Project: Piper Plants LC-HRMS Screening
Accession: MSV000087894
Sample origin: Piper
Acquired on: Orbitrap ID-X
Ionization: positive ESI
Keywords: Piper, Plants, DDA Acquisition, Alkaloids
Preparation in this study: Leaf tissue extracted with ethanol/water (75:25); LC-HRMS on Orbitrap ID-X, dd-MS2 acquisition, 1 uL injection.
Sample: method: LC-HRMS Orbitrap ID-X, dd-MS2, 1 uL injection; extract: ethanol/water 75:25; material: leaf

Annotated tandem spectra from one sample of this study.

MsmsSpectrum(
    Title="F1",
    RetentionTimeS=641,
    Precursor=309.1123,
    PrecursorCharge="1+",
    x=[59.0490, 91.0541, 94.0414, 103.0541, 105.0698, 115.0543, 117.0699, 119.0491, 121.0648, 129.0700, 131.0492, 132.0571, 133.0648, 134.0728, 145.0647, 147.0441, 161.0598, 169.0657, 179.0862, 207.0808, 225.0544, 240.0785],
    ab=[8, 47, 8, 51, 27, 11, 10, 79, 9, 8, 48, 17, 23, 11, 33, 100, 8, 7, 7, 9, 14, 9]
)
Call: Ion formula C19H17O4+; adduct and structure open. Estimated probability 1.00.
Peak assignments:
- m/z 225.0544 C14H9O3+ (C5H8O lost)
- m/z 207.0808 C15H11O+
- m/z 161.0598 C10H9O2+
- m/z 147.0441 C9H7O2+
- m/z 145.0647 C10H9O+
- m/z 134.0728 C9H10O+•
- m/z 133.0648 C9H9O+
- m/z 132.0571 C9H8O+•
- m/z 131.0492 C9H7O+
- m/z 129.0700 C10H9+
- m/z 121.0648 C8H9O+
- m/z 119.0491 C8H7O+
- m/z 117.0699 C9H9+
- m/z 115.0543 C9H7+
- m/z 105.0698 C8H9+
- m/z 103.0541 C8H7+
- m/z 91.0541 C7H7+
- m/z 59.0490 C3H7O+

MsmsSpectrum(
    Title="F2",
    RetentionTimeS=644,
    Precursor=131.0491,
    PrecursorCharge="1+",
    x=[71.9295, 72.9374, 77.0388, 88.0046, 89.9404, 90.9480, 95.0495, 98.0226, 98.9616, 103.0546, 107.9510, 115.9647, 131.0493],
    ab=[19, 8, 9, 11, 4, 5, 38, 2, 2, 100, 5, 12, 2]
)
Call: Ion formula C9H7O+; adduct and structure open. Estimated probability 1.00.
Peak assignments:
- m/z 131.0493 precursor
- m/z 103.0546 C8H7+ (CO lost)
- m/z 77.0388 C6H5+ (C3H2O lost)

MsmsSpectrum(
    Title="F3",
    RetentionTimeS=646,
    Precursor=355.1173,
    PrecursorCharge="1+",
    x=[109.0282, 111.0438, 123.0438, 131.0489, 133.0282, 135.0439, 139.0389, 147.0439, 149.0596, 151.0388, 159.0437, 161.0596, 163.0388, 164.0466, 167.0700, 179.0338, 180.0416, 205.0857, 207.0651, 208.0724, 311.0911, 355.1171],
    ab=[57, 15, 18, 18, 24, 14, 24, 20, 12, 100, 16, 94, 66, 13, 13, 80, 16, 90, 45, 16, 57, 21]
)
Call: C20H19O6+; most likely C20H18O6 as [M+H]+. No structure assigned. Estimated probability 0.84.
Peak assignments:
- m/z 355.1171 precursor
- m/z 311.0911 C18H15O5+ (C2H4O lost)
- m/z 208.0724 C11H12O4+•
- m/z 207.0651 C11H11O4+
- m/z 205.0857 C12H13O3+
- m/z 180.0416 C9H8O4+•
- m/z 179.0338 C9H7O4+
- m/z 167.0700 C9H11O3+
- m/z 164.0466 C9H8O3+•
- m/z 163.0388 C9H7O3+
- m/z 161.0596 C10H9O2+
- m/z 159.0437 C10H7O2+
- m/z 151.0388 C8H7O3+
- m/z 149.0596 C9H9O2+
- m/z 147.0439 C9H7O2+
- m/z 139.0389 C7H7O3+
- m/z 135.0439 C8H7O2+
- m/z 133.0282 C8H5O2+
- m/z 131.0489 C9H7O+
- m/z 123.0438 C7H7O2+
- m/z 111.0438 C6H7O2+
- m/z 109.0282 C6H5O2+

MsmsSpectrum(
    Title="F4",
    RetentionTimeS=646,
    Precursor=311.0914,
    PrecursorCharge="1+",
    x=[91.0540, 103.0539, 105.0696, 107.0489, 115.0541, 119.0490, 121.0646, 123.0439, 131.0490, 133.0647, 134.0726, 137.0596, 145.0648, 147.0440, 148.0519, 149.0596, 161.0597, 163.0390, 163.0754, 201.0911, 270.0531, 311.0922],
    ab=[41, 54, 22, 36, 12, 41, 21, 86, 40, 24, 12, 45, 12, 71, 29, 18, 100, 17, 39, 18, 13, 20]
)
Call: Ion formula C18H15O5+; adduct and structure open. Estimated probability 0.99. May be an in-source fragment of F3.
Peak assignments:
- m/z 311.0922 precursor
- m/z 163.0754 C10H11O2+
- m/z 163.0390 C9H7O3+
- m/z 161.0597 C10H9O2+
- m/z 149.0596 C9H9O2+
- m/z 148.0519 C9H8O2+•
- m/z 147.0440 C9H7O2+
- m/z 145.0648 C10H9O+
- m/z 137.0596 C8H9O2+
- m/z 134.0726 C9H10O+•
- m/z 133.0647 C9H9O+
- m/z 131.0490 C9H7O+
- m/z 123.0439 C7H7O2+
- m/z 121.0646 C8H9O+
- m/z 119.0490 C8H7O+
- m/z 115.0541 C9H7+
- m/z 107.0489 C7H7O+
- m/z 105.0696 C8H9+
- m/z 103.0539 C8H7+
- m/z 91.0540 C7H7+

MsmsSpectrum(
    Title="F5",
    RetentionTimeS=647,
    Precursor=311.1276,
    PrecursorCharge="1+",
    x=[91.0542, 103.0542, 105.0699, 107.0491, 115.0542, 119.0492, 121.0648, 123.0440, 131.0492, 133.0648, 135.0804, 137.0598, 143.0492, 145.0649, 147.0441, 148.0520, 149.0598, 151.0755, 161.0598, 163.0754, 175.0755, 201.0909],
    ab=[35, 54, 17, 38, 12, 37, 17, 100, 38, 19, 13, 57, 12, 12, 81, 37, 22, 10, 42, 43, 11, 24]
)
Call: Ion formula C19H19O4+; adduct and structure open. Estimated probability 1.00.
Peak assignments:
- m/z 201.0909 C13H13O2+
- m/z 175.0755 C11H11O2+
- m/z 163.0754 C10H11O2+
- m/z 161.0598 C10H9O2+
- m/z 151.0755 C9H11O2+
- m/z 149.0598 C9H9O2+
- m/z 148.0520 C9H8O2+•
- m/z 147.0441 C9H7O2+
- m/z 145.0649 C10H9O+
- m/z 143.0492 C10H7O+
- m/z 137.0598 C8H9O2+
- m/z 135.0804 C9H11O+
- m/z 133.0648 C9H9O+
- m/z 131.0492 C9H7O+
- m/z 123.0440 C7H7O2+
- m/z 121.0648 C8H9O+
- m/z 119.0492 C8H7O+
- m/z 115.0542 C9H7+
- m/z 107.0491 C7H7O+
- m/z 105.0699 C8H9+
- m/z 103.0542 C8H7+
- m/z 91.0542 C7H7+

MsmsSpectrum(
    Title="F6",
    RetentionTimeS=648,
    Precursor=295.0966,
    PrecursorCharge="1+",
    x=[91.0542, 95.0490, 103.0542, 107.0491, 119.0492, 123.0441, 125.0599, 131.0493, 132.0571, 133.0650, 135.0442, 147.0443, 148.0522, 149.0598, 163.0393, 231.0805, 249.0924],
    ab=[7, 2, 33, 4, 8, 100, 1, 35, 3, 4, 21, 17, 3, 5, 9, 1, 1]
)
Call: Ion formula C18H15O4+; adduct and structure open. Estimated probability 1.00.
Peak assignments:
- m/z 163.0393 C9H7O3+
- m/z 149.0598 C9H9O2+
- m/z 147.0443 C9H7O2+
- m/z 135.0442 C8H7O2+
- m/z 131.0493 C9H7O+
- m/z 123.0441 C7H7O2+
- m/z 119.0492 C8H7O+
- m/z 103.0542 C8H7+
- m/z 91.0542 C7H7+

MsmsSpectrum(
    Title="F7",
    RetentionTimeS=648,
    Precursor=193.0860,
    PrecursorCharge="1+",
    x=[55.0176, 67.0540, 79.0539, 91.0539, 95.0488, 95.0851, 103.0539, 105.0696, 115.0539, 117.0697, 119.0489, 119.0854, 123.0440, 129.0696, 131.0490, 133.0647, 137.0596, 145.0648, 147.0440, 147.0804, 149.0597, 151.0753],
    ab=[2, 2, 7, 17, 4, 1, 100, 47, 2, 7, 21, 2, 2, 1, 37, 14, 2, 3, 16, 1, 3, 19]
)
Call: Ion formula C11H13O3+; adduct and structure open. Estimated probability 0.99.
Peak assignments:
- m/z 151.0753 C9H11O2+ (C2H2O lost)
- m/z 147.0440 C9H7O2+ (C2H6O lost)
- m/z 133.0647 C9H9O+ (C2H4O2 lost)
- m/z 131.0490 C9H7O+ (C2H6O2 lost)
- m/z 119.0489 C8H7O+ (C3H6O2 lost)
- m/z 117.0697 C9H9+ (C2H4O3 lost)
- m/z 105.0696 C8H9+ (C3H4O3 lost)
- m/z 103.0539 C8H7+ (C3H6O3 lost)
- m/z 95.0488 C6H7O+ (C5H6O2 lost)
- m/z 91.0539 C7H7+
- m/z 79.0539 C6H7+

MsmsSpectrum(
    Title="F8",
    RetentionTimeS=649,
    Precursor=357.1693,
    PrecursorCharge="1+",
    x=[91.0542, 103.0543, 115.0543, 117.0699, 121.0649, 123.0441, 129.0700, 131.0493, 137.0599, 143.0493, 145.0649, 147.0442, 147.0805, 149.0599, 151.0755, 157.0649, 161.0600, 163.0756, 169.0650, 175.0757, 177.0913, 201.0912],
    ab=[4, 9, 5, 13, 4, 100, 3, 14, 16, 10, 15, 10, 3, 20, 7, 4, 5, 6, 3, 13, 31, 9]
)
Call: Ion formula C21H25O5+; adduct and structure open. Estimated probability 0.93.
Peak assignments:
- m/z 201.0912 C13H13O2+
- m/z 177.0913 C11H13O2+
- m/z 175.0757 C11H11O2+
- m/z 163.0756 C10H11O2+
- m/z 161.0600 C10H9O2+
- m/z 151.0755 C9H11O2+
- m/z 149.0599 C9H9O2+
- m/z 147.0442 C9H7O2+
- m/z 145.0649 C10H9O+
- m/z 143.0493 C10H7O+
- m/z 137.0599 C8H9O2+
- m/z 131.0493 C9H7O+
- m/z 123.0441 C7H7O2+
- m/z 117.0699 C9H9+
- m/z 115.0543 C9H7+
- m/z 103.0543 C8H7+

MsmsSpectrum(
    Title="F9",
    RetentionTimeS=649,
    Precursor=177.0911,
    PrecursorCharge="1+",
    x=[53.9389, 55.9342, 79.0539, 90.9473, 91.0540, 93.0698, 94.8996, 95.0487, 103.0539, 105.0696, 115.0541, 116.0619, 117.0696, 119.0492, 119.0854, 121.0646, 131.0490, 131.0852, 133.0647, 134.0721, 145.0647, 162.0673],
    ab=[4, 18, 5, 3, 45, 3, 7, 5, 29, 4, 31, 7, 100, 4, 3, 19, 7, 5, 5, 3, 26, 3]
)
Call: Ion formula C11H13O2+; adduct and structure open. Estimated probability 1.00.
Peak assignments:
- m/z 145.0647 C10H9O+ (CH4O lost)
- m/z 133.0647 C9H9O+ (C2H4O lost)
- m/z 131.0852 C10H11+ (CH2O2 lost)
- m/z 131.0490 C9H7O+ (C2H6O lost)
- m/z 121.0646 C8H9O+ (C3H4O lost)
- m/z 117.0696 C9H9+ (C2H4O2 lost)
- m/z 115.0541 C9H7+ (C2H6O2 lost)
- m/z 103.0539 C8H7+ (C3H6O2 lost)
- m/z 95.0487 C6H7O+ (C5H6O lost)
- m/z 91.0540 C7H7+ (C4H6O2 lost)
- m/z 79.0539 C6H7+ (C5H6O2 lost)

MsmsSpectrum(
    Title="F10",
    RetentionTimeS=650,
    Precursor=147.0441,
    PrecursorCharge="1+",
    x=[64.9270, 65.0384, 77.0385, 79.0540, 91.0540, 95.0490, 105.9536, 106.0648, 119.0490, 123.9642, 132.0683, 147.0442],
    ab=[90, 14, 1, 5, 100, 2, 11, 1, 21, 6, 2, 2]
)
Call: Ion formula C9H7O2+; adduct and structure open. Estimated probability 1.00.
Peak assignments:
- m/z 147.0442 precursor
- m/z 119.0490 C8H7O+ (CO lost)
- m/z 91.0540 C7H7+ (C2O2 lost)
- m/z 65.0384 C5H5+ (C4H2O2 lost)

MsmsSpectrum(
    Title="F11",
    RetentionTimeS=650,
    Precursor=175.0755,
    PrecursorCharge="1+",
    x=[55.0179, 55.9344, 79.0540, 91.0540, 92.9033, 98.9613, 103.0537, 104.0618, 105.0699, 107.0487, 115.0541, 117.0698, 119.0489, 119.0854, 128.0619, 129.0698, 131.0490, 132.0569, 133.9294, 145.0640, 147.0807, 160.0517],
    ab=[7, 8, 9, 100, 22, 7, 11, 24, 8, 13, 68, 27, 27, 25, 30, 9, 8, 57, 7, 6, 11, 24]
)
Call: Ion formula C11H11O2+; adduct and structure open. Estimated probability 1.00.
Peak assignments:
- m/z 160.0517 C10H8O2+•
- m/z 147.0807 C10H11O+ (CO lost)
- m/z 145.0640 C10H9O+ (CH2O lost)
- m/z 132.0569 C9H8O+•
- m/z 131.0490 C9H7O+ (C2H4O lost)
- m/z 129.0698 C10H9+ (CH2O2 lost)
- m/z 128.0619 C10H8+•
- m/z 119.0854 C9H11+ (C2O2 lost)
- m/z 119.0489 C8H7O+ (C3H4O lost)
- m/z 117.0698 C9H9+ (C2H2O2 lost)
- m/z 115.0541 C9H7+ (C2H4O2 lost)
- m/z 107.0487 C7H7O+ (C4H4O lost)
- m/z 105.0699 C8H9+ (C3H2O2 lost)
- m/z 104.0618 C8H8+•
- m/z 103.0537 C8H7+ (C3H4O2 lost)
- m/z 91.0540 C7H7+ (C4H4O2 lost)
- m/z 79.0540 C6H7+ (C5H4O2 lost)
- m/z 55.0179 C3H3O+

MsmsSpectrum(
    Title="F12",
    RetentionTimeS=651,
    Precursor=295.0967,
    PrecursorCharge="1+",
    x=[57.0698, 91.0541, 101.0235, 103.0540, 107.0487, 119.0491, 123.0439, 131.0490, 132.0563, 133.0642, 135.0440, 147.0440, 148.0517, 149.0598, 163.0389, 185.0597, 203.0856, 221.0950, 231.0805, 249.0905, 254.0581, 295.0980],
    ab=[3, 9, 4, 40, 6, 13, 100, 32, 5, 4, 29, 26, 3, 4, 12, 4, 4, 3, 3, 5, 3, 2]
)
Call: Ion formula C18H15O4+; adduct and structure open. Estimated probability 0.99.
Peak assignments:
- m/z 295.0980 precursor
- m/z 249.0905 C17H13O2+ (CH2O2 lost)
- m/z 203.0856 C16H11+ (C2H4O4 lost)
- m/z 163.0389 C9H7O3+
- m/z 149.0598 C9H9O2+
- m/z 147.0440 C9H7O2+
- m/z 135.0440 C8H7O2+
- m/z 133.0642 C9H9O+
- m/z 131.0490 C9H7O+
- m/z 123.0439 C7H7O2+
- m/z 119.0491 C8H7O+
- m/z 107.0487 C7H7O+
- m/z 103.0540 C8H7+
- m/z 91.0541 C7H7+

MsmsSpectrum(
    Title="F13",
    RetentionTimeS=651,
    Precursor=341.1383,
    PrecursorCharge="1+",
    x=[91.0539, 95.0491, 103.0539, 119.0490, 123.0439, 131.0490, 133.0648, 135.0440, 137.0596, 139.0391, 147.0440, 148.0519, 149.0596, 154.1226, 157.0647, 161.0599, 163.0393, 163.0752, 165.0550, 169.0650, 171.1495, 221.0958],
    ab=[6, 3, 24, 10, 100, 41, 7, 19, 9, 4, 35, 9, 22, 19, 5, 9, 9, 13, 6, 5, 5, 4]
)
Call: Ion formula C20H21O5+; adduct and structure open. Estimated probability 1.00.
Peak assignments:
- m/z 221.0958 C16H13O+
- m/z 169.0650 C12H9O+
- m/z 165.0550 C9H9O3+
- m/z 163.0752 C10H11O2+
- m/z 163.0393 C9H7O3+
- m/z 161.0599 C10H9O2+
- m/z 157.0647 C11H9O+
- m/z 149.0596 C9H9O2+
- m/z 147.0440 C9H7O2+
- m/z 137.0596 C8H9O2+
- m/z 135.0440 C8H7O2+
- m/z 133.0648 C9H9O+
- m/z 131.0490 C9H7O+
- m/z 123.0439 C7H7O2+
- m/z 119.0490 C8H7O+
- m/z 103.0539 C8H7+
- m/z 91.0539 C7H7+

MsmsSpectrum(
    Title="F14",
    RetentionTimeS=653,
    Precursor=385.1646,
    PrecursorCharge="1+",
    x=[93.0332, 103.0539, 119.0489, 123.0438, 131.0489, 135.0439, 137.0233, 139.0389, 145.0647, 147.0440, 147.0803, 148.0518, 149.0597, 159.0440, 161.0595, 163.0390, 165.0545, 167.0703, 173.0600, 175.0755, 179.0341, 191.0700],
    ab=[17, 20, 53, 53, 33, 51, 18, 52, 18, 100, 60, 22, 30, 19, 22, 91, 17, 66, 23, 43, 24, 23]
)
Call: Ion formula C22H25O6+; adduct and structure open. Estimated probability 0.95.
Peak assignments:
- m/z 191.0700 C11H11O3+
- m/z 179.0341 C9H7O4+
- m/z 175.0755 C11H11O2+
- m/z 173.0600 C11H9O2+
- m/z 167.0703 C9H11O3+
- m/z 165.0545 C9H9O3+
- m/z 163.0390 C9H7O3+
- m/z 161.0595 C10H9O2+
- m/z 159.0440 C10H7O2+
- m/z 149.0597 C9H9O2+
- m/z 148.0518 C9H8O2+•
- m/z 147.0803 C10H11O+
- m/z 147.0440 C9H7O2+
- m/z 145.0647 C10H9O+
- m/z 139.0389 C7H7O3+
- m/z 137.0233 C7H5O3+
- m/z 135.0439 C8H7O2+
- m/z 131.0489 C9H7O+
- m/z 123.0438 C7H7O2+
- m/z 119.0489 C8H7O+
- m/z 103.0539 C8H7+
- m/z 93.0332 C6H5O+

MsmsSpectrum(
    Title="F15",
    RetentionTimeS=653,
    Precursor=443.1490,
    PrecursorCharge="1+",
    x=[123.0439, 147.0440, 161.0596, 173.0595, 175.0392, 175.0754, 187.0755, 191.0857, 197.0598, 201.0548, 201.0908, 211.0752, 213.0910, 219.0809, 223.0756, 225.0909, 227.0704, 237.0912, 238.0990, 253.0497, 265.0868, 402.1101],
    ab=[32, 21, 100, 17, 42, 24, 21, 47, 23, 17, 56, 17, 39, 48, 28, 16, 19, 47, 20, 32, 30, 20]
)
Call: C27H23O6+; most likely C27H22O6 as [M+H]+. No structure assigned. Class: 2-arylbenzofuran flavonoids. Estimated probability 0.93.
Peak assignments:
- m/z 402.1101 C24H18O6+•
- m/z 253.0497 C15H9O4+
- m/z 238.0990 C16H14O2+•
- m/z 237.0912 C16H13O2+
- m/z 227.0704 C14H11O3+
- m/z 225.0909 C15H13O2+
- m/z 223.0756 C15H11O2+
- m/z 213.0910 C14H13O2+
- m/z 211.0752 C14H11O2+
- m/z 201.0908 C13H13O2+
- m/z 201.0548 C12H9O3+
- m/z 197.0598 C13H9O2+
- m/z 191.0857 C15H11+
- m/z 187.0755 C12H11O2+
- m/z 175.0754 C11H11O2+
- m/z 175.0392 C10H7O3+
- m/z 173.0595 C11H9O2+
- m/z 161.0596 C10H9O2+
- m/z 147.0440 C9H7O2+
- m/z 123.0439 C7H7O2+
Structure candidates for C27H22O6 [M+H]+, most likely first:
- 0.60 Mulberrofuran H, CC12C=C(c3c(O)cc(-c4cc5ccc(O)cc5o4)cc3O)CC(C1)c1ccc(O)cc1O2
- 0.40 other

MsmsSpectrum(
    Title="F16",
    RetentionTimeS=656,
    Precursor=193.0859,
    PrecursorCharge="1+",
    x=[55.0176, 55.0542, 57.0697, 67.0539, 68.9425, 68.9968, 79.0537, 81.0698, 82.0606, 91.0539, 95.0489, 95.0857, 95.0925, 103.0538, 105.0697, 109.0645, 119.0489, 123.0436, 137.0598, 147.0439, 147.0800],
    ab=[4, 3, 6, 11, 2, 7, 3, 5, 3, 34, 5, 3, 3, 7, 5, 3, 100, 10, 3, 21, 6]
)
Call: Ion formula C11H13O3+; adduct and structure open. Estimated probability 1.00.
Peak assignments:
- m/z 147.0800 C10H11O+ (CH2O2 lost)
- m/z 147.0439 C9H7O2+ (C2H6O lost)
- m/z 123.0436 C7H7O2+ (C4H6O lost)
- m/z 119.0489 C8H7O+ (C3H6O2 lost)
- m/z 105.0697 C8H9+ (C3H4O3 lost)
- m/z 103.0538 C8H7+ (C3H6O3 lost)
- m/z 95.0489 C6H7O+ (C5H6O2 lost)
- m/z 91.0539 C7H7+
- m/z 81.0698 C6H9+
- m/z 68.9968 C3HO2+
- m/z 67.0539 C5H7+
- m/z 57.0697 C4H9+
- m/z 55.0176 C3H3O+

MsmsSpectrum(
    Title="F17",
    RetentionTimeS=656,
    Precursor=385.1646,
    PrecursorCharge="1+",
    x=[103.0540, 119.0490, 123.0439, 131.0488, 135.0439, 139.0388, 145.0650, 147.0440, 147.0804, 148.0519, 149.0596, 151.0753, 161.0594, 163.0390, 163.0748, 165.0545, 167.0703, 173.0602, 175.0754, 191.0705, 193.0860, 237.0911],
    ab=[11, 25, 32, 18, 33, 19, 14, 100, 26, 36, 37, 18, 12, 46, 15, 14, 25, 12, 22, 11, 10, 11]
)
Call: Ion formula C22H25O6+; adduct and structure open. Estimated probability 0.95.
Peak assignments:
- m/z 237.0911 C16H13O2+
- m/z 193.0860 C11H13O3+
- m/z 191.0705 C11H11O3+
- m/z 175.0754 C11H11O2+
- m/z 173.0602 C11H9O2+
- m/z 167.0703 C9H11O3+
- m/z 165.0545 C9H9O3+
- m/z 163.0748 C10H11O2+
- m/z 163.0390 C9H7O3+
- m/z 161.0594 C10H9O2+
- m/z 151.0753 C9H11O2+
- m/z 149.0596 C9H9O2+
- m/z 148.0519 C9H8O2+•
- m/z 147.0804 C10H11O+
- m/z 147.0440 C9H7O2+
- m/z 145.0650 C10H9O+
- m/z 139.0388 C7H7O3+
- m/z 135.0439 C8H7O2+
- m/z 131.0488 C9H7O+
- m/z 123.0439 C7H7O2+
- m/z 119.0490 C8H7O+
- m/z 103.0540 C8H7+

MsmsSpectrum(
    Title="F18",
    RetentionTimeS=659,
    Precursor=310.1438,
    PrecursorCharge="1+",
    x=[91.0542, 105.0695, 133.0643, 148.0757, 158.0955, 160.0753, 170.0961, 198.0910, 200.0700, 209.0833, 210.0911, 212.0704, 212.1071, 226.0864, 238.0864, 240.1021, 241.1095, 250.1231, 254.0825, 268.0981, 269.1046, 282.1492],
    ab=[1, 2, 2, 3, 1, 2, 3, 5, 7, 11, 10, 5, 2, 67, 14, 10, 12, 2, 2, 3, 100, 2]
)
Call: Ion formula C19H20NO3+; adduct and structure open. Estimated probability 1.00.
Peak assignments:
- m/z 269.1046 C16H15NO3+•
- m/z 241.1095 C15H15NO2+•
- m/z 240.1021 C15H14NO2+ (C4H6O lost)
- m/z 238.0864 C15H12NO2+ (C4H8O lost)
- m/z 226.0864 C14H12NO2+ (C5H8O lost)
- m/z 212.0704 C13H10NO2+ (C6H10O lost)
- m/z 210.0911 C14H12NO+
- m/z 209.0833 C14H11NO+•
- m/z 200.0700 C12H10NO2+
- m/z 198.0910 C13H12NO+

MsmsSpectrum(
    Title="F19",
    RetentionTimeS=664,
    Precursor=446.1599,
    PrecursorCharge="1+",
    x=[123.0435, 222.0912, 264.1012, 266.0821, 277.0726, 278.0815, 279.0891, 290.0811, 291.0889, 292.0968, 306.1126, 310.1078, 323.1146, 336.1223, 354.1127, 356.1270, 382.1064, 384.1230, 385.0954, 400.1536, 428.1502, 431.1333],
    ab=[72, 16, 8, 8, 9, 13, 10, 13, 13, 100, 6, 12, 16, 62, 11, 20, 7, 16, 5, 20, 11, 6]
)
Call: Ion formula C26H24NO6+; adduct and structure open. Estimated probability 1.00.
Peak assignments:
- m/z 400.1536 C25H22NO4+ (CH2O2 lost)
- m/z 384.1230 C24H18NO4+ (C2H6O2 lost)
- m/z 382.1064 C24H16NO4+ (C2H8O2 lost)
- m/z 356.1270 C23H18NO3+ (C3H6O3 lost)
- m/z 354.1127 C23H16NO3+ (C3H8O3 lost)
- m/z 336.1223 C20H18NO4+
- m/z 323.1146 C19H17NO4+•
- m/z 306.1126 C19H16NO3+
- m/z 292.0968 C18H14NO3+
- m/z 291.0889 C18H13NO3+•
- m/z 290.0811 C18H12NO3+
- m/z 264.1012 C17H14NO2+
- m/z 222.0912 C15H12NO+
- m/z 123.0435 C7H7O2+

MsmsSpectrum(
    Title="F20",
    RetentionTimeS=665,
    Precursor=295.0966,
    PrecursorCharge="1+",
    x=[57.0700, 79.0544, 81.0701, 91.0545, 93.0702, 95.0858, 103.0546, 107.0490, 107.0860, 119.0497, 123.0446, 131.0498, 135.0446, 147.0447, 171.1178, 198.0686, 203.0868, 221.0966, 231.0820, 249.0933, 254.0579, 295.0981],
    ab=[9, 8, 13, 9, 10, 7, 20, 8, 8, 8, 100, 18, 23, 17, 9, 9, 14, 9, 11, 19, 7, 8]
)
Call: Ion formula C18H15O4+; adduct and structure open. Estimated probability 0.98.
Peak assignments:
- m/z 295.0981 precursor
- m/z 221.0966 C16H13O+ (C2H2O3 lost)
- m/z 135.0446 C8H7O2+
- m/z 131.0498 C9H7O+
- m/z 123.0446 C7H7O2+
- m/z 119.0497 C8H7O+
- m/z 107.0490 C7H7O+
- m/z 103.0546 C8H7+
- m/z 93.0702 C7H9+
- m/z 91.0545 C7H7+
- m/z 81.0701 C6H9+
- m/z 79.0544 C6H7+

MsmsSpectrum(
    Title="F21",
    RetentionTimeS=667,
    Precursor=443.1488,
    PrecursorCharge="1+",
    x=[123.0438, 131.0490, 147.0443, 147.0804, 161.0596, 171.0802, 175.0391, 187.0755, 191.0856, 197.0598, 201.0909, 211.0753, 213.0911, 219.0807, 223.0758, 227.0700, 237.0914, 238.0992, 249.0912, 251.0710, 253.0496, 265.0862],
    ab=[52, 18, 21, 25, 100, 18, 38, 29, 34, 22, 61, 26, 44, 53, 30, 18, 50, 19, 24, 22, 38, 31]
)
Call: C27H23O6+; most likely C27H22O6 as [M+H]+. No structure assigned. Class: 2-arylbenzofuran flavonoids. Estimated probability 0.93.
Peak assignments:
- m/z 265.0862 C17H13O3+
- m/z 253.0496 C15H9O4+
- m/z 249.0912 C17H13O2+
- m/z 238.0992 C16H14O2+•
- m/z 237.0914 C16H13O2+
- m/z 227.0700 C14H11O3+
- m/z 223.0758 C15H11O2+
- m/z 219.0807 C16H11O+
- m/z 213.0911 C14H13O2+
- m/z 211.0753 C14H11O2+
- m/z 201.0909 C13H13O2+
- m/z 197.0598 C13H9O2+
- m/z 191.0856 C15H11+
- m/z 187.0755 C12H11O2+
- m/z 175.0391 C10H7O3+
- m/z 171.0802 C12H11O+
- m/z 161.0596 C10H9O2+
- m/z 147.0804 C10H11O+
- m/z 147.0443 C9H7O2+
- m/z 131.0490 C9H7O+
- m/z 123.0438 C7H7O2+
Structure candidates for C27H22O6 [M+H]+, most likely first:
- 0.60 Mulberrofuran H, CC12C=C(c3c(O)cc(-c4cc5ccc(O)cc5o4)cc3O)CC(C1)c1ccc(O)cc1O2
- 0.40 other

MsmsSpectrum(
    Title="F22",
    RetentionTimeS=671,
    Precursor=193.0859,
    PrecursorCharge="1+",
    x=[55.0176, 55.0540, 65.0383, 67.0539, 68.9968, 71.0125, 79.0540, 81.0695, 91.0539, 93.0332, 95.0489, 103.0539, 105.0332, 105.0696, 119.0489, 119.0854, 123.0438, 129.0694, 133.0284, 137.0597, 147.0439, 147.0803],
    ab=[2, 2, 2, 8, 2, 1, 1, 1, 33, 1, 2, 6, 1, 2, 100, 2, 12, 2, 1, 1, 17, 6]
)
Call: Ion formula C11H13O3+; adduct and structure open. Estimated probability 1.00.
Peak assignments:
- m/z 147.0803 C10H11O+ (CH2O2 lost)
- m/z 147.0439 C9H7O2+ (C2H6O lost)
- m/z 123.0438 C7H7O2+ (C4H6O lost)
- m/z 119.0489 C8H7O+ (C3H6O2 lost)
- m/z 103.0539 C8H7+ (C3H6O3 lost)
- m/z 91.0539 C7H7+
- m/z 67.0539 C5H7+

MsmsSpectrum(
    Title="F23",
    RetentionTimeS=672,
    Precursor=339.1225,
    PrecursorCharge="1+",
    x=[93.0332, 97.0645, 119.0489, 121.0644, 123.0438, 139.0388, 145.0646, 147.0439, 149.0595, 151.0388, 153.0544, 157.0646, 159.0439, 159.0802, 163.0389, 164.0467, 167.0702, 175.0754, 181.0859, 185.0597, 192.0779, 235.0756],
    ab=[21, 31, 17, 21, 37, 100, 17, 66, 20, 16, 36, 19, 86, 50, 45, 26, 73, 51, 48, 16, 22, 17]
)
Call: Ion formula C20H19O5+; adduct and structure open. Class: Isoflavonoids. Estimated probability 0.99.
Peak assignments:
- m/z 235.0756 C16H11O2+
- m/z 192.0779 C11H12O3+•
- m/z 185.0597 C12H9O2+
- m/z 181.0859 C10H13O3+
- m/z 175.0754 C11H11O2+
- m/z 167.0702 C9H11O3+
- m/z 164.0467 C9H8O3+•
- m/z 163.0389 C9H7O3+
- m/z 159.0802 C11H11O+
- m/z 159.0439 C10H7O2+
- m/z 157.0646 C11H9O+
- m/z 153.0544 C8H9O3+
- m/z 151.0388 C8H7O3+
- m/z 149.0595 C9H9O2+
- m/z 147.0439 C9H7O2+
- m/z 145.0646 C10H9O+
- m/z 139.0388 C7H7O3+
- m/z 123.0438 C7H7O2+
- m/z 121.0644 C8H9O+
- m/z 119.0489 C8H7O+
- m/z 97.0645 C6H9O+
- m/z 93.0332 C6H5O+

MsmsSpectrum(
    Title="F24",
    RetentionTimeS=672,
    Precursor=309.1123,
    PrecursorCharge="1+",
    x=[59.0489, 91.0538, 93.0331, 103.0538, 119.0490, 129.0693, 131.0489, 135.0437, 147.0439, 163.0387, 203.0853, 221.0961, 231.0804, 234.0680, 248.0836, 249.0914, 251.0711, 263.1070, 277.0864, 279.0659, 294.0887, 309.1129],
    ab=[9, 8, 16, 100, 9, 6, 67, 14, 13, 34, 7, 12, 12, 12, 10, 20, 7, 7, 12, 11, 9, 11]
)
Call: Ion formula C19H17O4+; adduct and structure open. Estimated probability 1.00.
Peak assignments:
- m/z 309.1129 precursor
- m/z 263.1070 C18H15O2+ (CH2O2 lost)
- m/z 249.0914 C17H13O2+ (C2H4O2 lost)
- m/z 231.0804 C17H11O+ (C2H6O3 lost)
- m/z 221.0961 C16H13O+ (C3H4O3 lost)
- m/z 203.0853 C16H11+
- m/z 163.0387 C9H7O3+
- m/z 147.0439 C9H7O2+
- m/z 135.0437 C8H7O2+
- m/z 131.0489 C9H7O+
- m/z 129.0693 C10H9+
- m/z 119.0490 C8H7O+
- m/z 103.0538 C8H7+
- m/z 93.0331 C6H5O+
- m/z 91.0538 C7H7+
- m/z 59.0489 C3H7O+

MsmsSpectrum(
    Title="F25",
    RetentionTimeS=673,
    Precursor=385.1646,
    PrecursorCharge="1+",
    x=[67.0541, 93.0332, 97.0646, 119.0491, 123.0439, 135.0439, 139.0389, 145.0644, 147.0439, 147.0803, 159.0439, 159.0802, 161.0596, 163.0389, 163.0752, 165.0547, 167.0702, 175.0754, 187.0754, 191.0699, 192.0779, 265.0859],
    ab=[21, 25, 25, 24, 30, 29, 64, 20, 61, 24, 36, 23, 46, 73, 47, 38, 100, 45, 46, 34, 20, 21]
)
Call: Ion formula C22H25O6+; adduct and structure open. Estimated probability 0.95.
Peak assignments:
- m/z 265.0859 C17H13O3+
- m/z 192.0779 C11H12O3+•
- m/z 191.0699 C11H11O3+
- m/z 187.0754 C12H11O2+
- m/z 175.0754 C11H11O2+
- m/z 167.0702 C9H11O3+
- m/z 165.0547 C9H9O3+
- m/z 163.0752 C10H11O2+
- m/z 163.0389 C9H7O3+
- m/z 161.0596 C10H9O2+
- m/z 159.0802 C11H11O+
- m/z 159.0439 C10H7O2+
- m/z 147.0803 C10H11O+
- m/z 147.0439 C9H7O2+
- m/z 145.0644 C10H9O+
- m/z 139.0389 C7H7O3+
- m/z 135.0439 C8H7O2+
- m/z 123.0439 C7H7O2+
- m/z 119.0491 C8H7O+
- m/z 97.0646 C6H9O+
- m/z 93.0332 C6H5O+
- m/z 67.0541 C5H7+
